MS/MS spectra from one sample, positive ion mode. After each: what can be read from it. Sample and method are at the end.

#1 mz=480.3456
{86.0964, 4} C5H12N+;{104.1070, 17} C5H14NO+;{105.1110, 1};{125.0002, 9} C2H6O4P+;{166.0629, 1} C5H13NO3P+;{181.0271, 5};{184.0740, 18} C5H15NO4P+;{185.0774, 1};{240.1002, 5} C8H19NO5P+;{241.1042, 1};{480.3456, 100} precursor
-> Ion formula C24H51NO6P+; adduct and structure open. Confidence 1.00. tR 7.5 min.

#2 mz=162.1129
{80.0675, 1};{84.0436, 10} C4H6NO+ (loss of C3H10O2);{85.0285, 2} C4H5O2+ (loss of C3H11NO);{102.0908, 2} C5H12NO+ (loss of C2H4O2);{103.0396, 4} C4H7O3+ (loss of C3H9N);{116.0420, 1};{116.0707, 24} C5H10NO2+ (loss of C2H6O);{117.0730, 1};{118.0705, 1};{130.0083, 1};{130.0500, 19};{131.0519, 3};{144.0651, 1};{145.0508, 7};{162.1128, 100} precursor
-> Ion formula C7H16NO3+; adduct and structure open. Confidence 0.99. tR 0.3 min.

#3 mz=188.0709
{84.9599, 6};{114.9665, 6};{115.0565, 12};{117.9463, 6};{118.0637, 12};{143.0723, 14} C10H9N+•;{144.0800, 11} C10H10N+ (loss of CO2);{146.0600, 72} C9H8NO+ (loss of C2H2O);{147.0664, 5};{157.9745, 6};{163.9368, 10};{165.9376, 6};{170.0524, 5};{179.9032, 8};{181.9484, 8};{183.0148, 6};{183.9518, 6};{188.0715, 100} precursor
-> Ion formula C11H10NO2+; adduct and structure open. Confidence 1.00. tR 1.5 min.

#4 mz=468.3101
{86.0895, 4};{104.1050, 24};{162.9949, 4};{173.1282, 4};{184.0735, 57} C5H15NO4P+;{191.1795, 4} C14H23+;{208.0057, 6};{220.9647, 4};{225.9360, 4};{238.1591, 6} C17H20N+;{244.9817, 5};{329.9685, 5};{333.9259, 4};{341.1260, 4};{359.1431, 5};{377.1885, 7};{450.3032, 10};{468.3077, 100} precursor
-> Ion formula C22H47NO7P+; adduct and structure open. Confidence 0.99. tR 6.4 min.

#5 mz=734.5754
{175.1335, 7} C9H19O3+;{184.0755, 35} C12H10NO+;{252.2670, 5};{264.2696, 17} C18H34N+;{265.2573, 6};{270.2786, 4} C17H36NO+;{272.2592, 7} C16H34NO2+;{282.2794, 33} C18H36NO+;{283.2819, 5};{300.2893, 11} C18H38NO2+;{318.3018, 6};{554.5131, 55} C34H68NO4+;{555.5173, 21};{572.5257, 100} C34H70NO5+;{573.4758, 5};{573.5302, 39};{590.5254, 5};{734.5778, 11} precursor
-> C40H80NO10+ fits the precursor and fragments; [M+H]+ of C40H79NO10. Structure not assigned. tR 11.5 min.

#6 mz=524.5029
{190.9036, 36};{191.8938, 5};{208.9077, 6};{238.2521, 20} C16H32N+;{250.2539, 100} C17H32N+;{251.2575, 21};{252.2693, 12} C17H34N+;{264.2674, 39};{265.2663, 6};{268.2657, 18};{282.2820, 10};{290.8372, 7};{489.4899, 8};{506.4502, 15};{506.4926, 78} C33H64NO2+ (loss of H2O);{507.5016, 26};{508.4981, 10};{522.5803, 10}
-> Ion C33H66NO3+, likely [M+H]+ of C33H65NO3; structure open. Likely class: Sphingolipids. Confidence 0.95. tR 13.2 min.

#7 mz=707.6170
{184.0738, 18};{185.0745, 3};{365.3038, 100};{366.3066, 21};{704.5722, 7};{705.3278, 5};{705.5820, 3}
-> Ion formula C42H84NaO6+; adduct and structure open. Confidence 0.98. tR 10.1 min.

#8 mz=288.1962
{82.0962, 6};{85.1029, 8};{88.0782, 8};{120.0814, 6} C8H10N+;{134.1023, 6};{139.0353, 6};{148.1127, 100} C10H14N+;{149.1110, 10};{149.1326, 7} C11H17+;{153.9372, 8};{163.0176, 6};{167.1487, 7};{195.1048, 6};{195.1368, 10};{254.1503, 6};{271.0986, 7};{286.3102, 28};{288.1943, 39} precursor
-> Ion formula C18H26NO2+; adduct and structure open. Confidence 0.96. tR 7.3 min.

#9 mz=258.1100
{86.0978, 2};{104.1067, 44} C5H14NO+ choline;{105.1116, 2};{116.0329, 1};{125.0002, 16} C2H6O4P+;{132.0745, 1};{148.0029, 1};{166.0637, 3} C5H13NO3P+ (loss of C3H8O3);{184.0726, 18} C5H15NO4P+ phosphocholine head group;{185.0722, 2};{214.1231, 1};{258.1103, 100} precursor
-> Neutral formula C8H20NO6P ([M+H]+); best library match Glycero-3-phosphocholine, SMILES C[N+](C)(C)CCOP(=O)([O-])OCC(O)CO. tR 0.3 min.

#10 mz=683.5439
{351.2306, 21};{352.2319, 6};{353.2660, 100} C19H38NaO4+;{354.2703, 18}
-> Ion formula C38H76NaO8+; adduct and structure open. Confidence 0.95. tR 9.3 min.

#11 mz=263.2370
{81.0708, 6} C6H9+;{95.0849, 8} C7H11+;{97.1005, 3} C7H13+;{107.0807, 2};{109.1005, 9} C8H13+;{121.1004, 9} C9H13+;{123.1170, 10} C9H15+;{133.1003, 7} C10H13+;{135.1176, 6} C10H15+;{137.1299, 7};{155.1417, 2};{161.1359, 5};{163.1586, 4};{165.1643, 2} C12H21+ (loss of C6H10O);{177.1635, 5} C13H21+ (loss of C5H10O);{217.1941, 4} C16H25+ (loss of C2H6O);{245.2265, 21} C18H29+ (loss of H2O);{263.2368, 100} precursor
-> Ion formula C18H31O+; adduct and structure open. Likely class: Fatty Acyls. Possibly formed in the source. Confidence 1.00. tR 8.8 min.

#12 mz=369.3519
{81.0693, 3} C6H9+;{95.0847, 6} C7H11+;{109.1021, 5} C8H13+;{119.0848, 4} C9H11+;{121.1017, 4} C9H13+;{123.1174, 4} C9H15+;{135.1166, 4} C10H15+;{137.1291, 4};{147.1174, 15} C11H15+;{149.1350, 5};{161.1327, 13} C12H17+;{175.1479, 7} C13H19+;{189.1630, 3} C14H21+;{215.1793, 10} C16H23+;{243.2106, 3} C18H27+;{257.2292, 3};{273.2561, 4};{369.3520, 100} precursor
-> Ion formula C27H45+; adduct and structure open. Confidence 1.00. tR 13.1 min.

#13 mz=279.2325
{79.0554, 3};{81.0709, 15};{83.0849, 2} C6H11+;{95.0856, 16} C7H11+;{96.0890, 2};{97.1018, 3} C7H13+;{109.1009, 13} C8H13+;{121.1018, 3} C9H13+;{123.1168, 16} C9H15+;{137.1318, 10} C10H17+;{167.1071, 3} C10H15O2+;{195.1379, 4} C12H19O2+ (loss of C6H12);{197.1526, 2} C12H21O2+ (loss of C6H10);{223.1694, 5} C14H23O2+ (loss of C4H8);{237.1911, 2};{243.2106, 4} C18H27+ (loss of 2 H2O);{261.2240, 8};{279.2324, 100} precursor
-> Ion formula C18H31O2+; adduct and structure open. Likely class: Fatty Acyls. Confidence 1.00. tR 8.9 min.

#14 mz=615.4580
{301.2134, 14} C18H30NaO2+;{302.2081, 2};{319.1712, 3};{319.2256, 100};{320.2288, 18};{335.1951, 4};{337.2234, 3};{353.2050, 3};{465.2042, 2}
-> Ion formula C36H64NaO6+; adduct and structure open. Confidence 0.96. tR 7.2 min.

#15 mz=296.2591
{81.0700, 2} C6H9+;{86.0940, 1};{100.1116, 14} C6H14N+;{112.1133, 2};{114.1291, 4};{123.1170, 1} C9H15+;{136.0730, 1};{147.1166, 2} C11H15+;{163.1462, 1};{171.1178, 1};{194.1501, 2};{212.1644, 3} C12H22NO2+ (loss of C6H12);{213.1626, 2};{245.1426, 1};{278.2500, 7};{279.2307, 3} C18H31O2+ (loss of NH3);{280.2289, 2};{296.2588, 100} precursor
-> Ion formula C18H34NO2+; adduct and structure open. Confidence 0.99. tR 4.6 min.

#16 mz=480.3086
{86.0958, 6} C5H12N+;{104.1054, 31};{125.0003, 7} C2H6O4P+;{135.1165, 4} C10H15+;{184.0727, 13} C5H15NO4P+;{185.0836, 4};{216.0658, 4};{266.2893, 5};{308.2944, 12} C20H38NO+;{339.2453, 4};{339.2897, 81} C21H39O3+;{340.2943, 20};{419.2580, 3};{451.2097, 6};{462.2996, 27} C23H45NO6P+ (loss of H2O);{463.2697, 5};{475.2167, 4};{480.3078, 100} precursor
-> Ion formula C23H47NO7P+; adduct and structure open. Confidence 0.99. tR 7.4 min.

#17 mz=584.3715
{97.1069, 1};{104.1075, 23} C5H14NO+;{105.1125, 1};{125.0007, 10} C2H6O4P+;{145.1024, 1};{151.9170, 1};{171.1193, 2};{175.8586, 2};{184.0741, 21} C5H15NO4P+;{185.0886, 2};{223.0355, 1};{223.9822, 2};{327.3272, 1} C21H43O2+;{473.1890, 1};{496.0498, 1};{536.2222, 2};{540.7673, 2};{584.3701, 100} precursor
-> [M+H]+ of LPC 23:5, C31H54NO7P (rule-based lipid annotation). tR 6.9 min.

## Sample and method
Species: Mus musculus
Acquired on: maXis
Study design: Untargeted metabolomics of mouse tissues (feces, cecum, small and fetal intestine, placenta, brain) in a murine model of autism. Dams were given Streptococcus or saline, and PIC or saline control treatments, and offspring and maternal samples were profiled.
This injection: material: small intestine; treatment: Streptococcus with saline
Project: CalTech murine model autism study
